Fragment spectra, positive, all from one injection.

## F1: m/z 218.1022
high (30-100%): 87.0446 [C4H7O2+ (C5H9NO3 lost)]; 158.0812 [C7H12NO3+ (C2H4O2 lost)]
mid (10-30%): 86.0607 [C4H8NO+ (C5H8O4 lost)]; 155.0720; 159.0846; 172.0966 [C8H14NO3+ (CH2O2 lost)]
low (0-10%): 101.0603 [C5H9O2+ (C4H7NO3 lost)]; 111.0454
Annotation?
Ion C9H16NO5+, likely [M+H]+ of C9H15NO5; structure open. Class: Carboxylic acids and derivatives. Eluted at 4.2 min.
Possible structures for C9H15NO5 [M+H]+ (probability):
- 2-[2-acetyloxyethyl(formyl)amino]ethyl acetate, CC(=O)OCCN(C=O)CCOC(C)=O: 11%
- something else: 89%

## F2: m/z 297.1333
high (30-100%): 111.0443 [C6H7O2+ (C9H14O4 lost)]; 133.0649 [C9H9O+ (C6H12O5 lost)]; 297.1313 [precursor]
mid (10-30%): 83.0505; 95.0867; 101.0601 [C5H9O2+ (C10H12O4 lost)]; 107.0869; 129.0550 [C6H9O3+ (C9H12O3 lost)]; 134.0698; 135.1168 [C10H15+ (C5H6O6 lost)]; 153.1274 [C10H17O+ (C5H4O5 lost)]; 232.9320; 250.9418
low (0-10%): 147.0673
Annotation?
The ion is C15H21O6+. Eluted at 4.3 min.

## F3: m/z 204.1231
high (30-100%): 87.0446 [C4H7O2+ (C5H11NO2 lost)]; 101.0601 [C5H9O2+ (C4H9NO2 lost)]; 130.0865 [C6H12NO2+ (C3H6O2 lost)]; 158.0813 [C7H12NO3+ (C2H6O lost)]
mid (10-30%): 86.0614; 113.9651; 144.1038; 204.1222 [precursor]
low (0-10%): 88.0771; 90.9775; 145.1033
Which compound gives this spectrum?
The ion is C9H18NO4+. Class: Carboxylic acids and derivatives. Eluted at 4.3 min.

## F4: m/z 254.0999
high (30-100%): 87.0446 [C4H7O2+ (C6H10NNaO3 lost)]; 172.0967 [C8H14NO3+ (C2H3NaO2 lost)]; 195.1379
mid (10-30%): 173.1005; 186.1153; 254.0993 [precursor]
low (0-10%): 95.0870; 101.0601 [C5H9O2+ (C5H8NNaO3 lost)]; 109.1026; 139.0757 [C8H11O2+ (C2H6NNaO3 lost)]; 149.1346; 194.0816 [C10H12NO3+ (H5NaO2 lost)]; 232.9283; 250.9426
Identity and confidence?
Ion C10H17NNaO5+, likely [M+Na]+ of C10H17NO5; structure open. Class: Carboxylic acids and derivatives. Another ion of the same compound would help confirm this. Eluted at 4.3 min.

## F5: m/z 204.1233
high (30-100%): 87.0446 [C4H7O2+ (C5H11NO2 lost)]; 101.0601 [C5H9O2+ (C4H9NO2 lost)]; 130.0863 [C6H12NO2+ (C3H6O2 lost)]; 144.1019 [C7H14NO2+ (C2H4O2 lost)]; 158.0812 [C7H12NO3+ (C2H6O lost)]
mid (10-30%): 86.0615; 113.9653; 204.1254 [precursor]
low (0-10%): 88.0487; 90.9778; 131.0910; 131.9751; 187.1496
Which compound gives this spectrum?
The ion is C9H18NO4+. Class: Carboxylic acids and derivatives. Eluted at 4.4 min.

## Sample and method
Species: Zea mays
Instrument: Q-Exactive
Health: infected
Method: Q-Exactive LC-MS/MS
Data set: 3D-Maize I
Keywords: Maize, Metabolomics, LC-MS/MS
Repository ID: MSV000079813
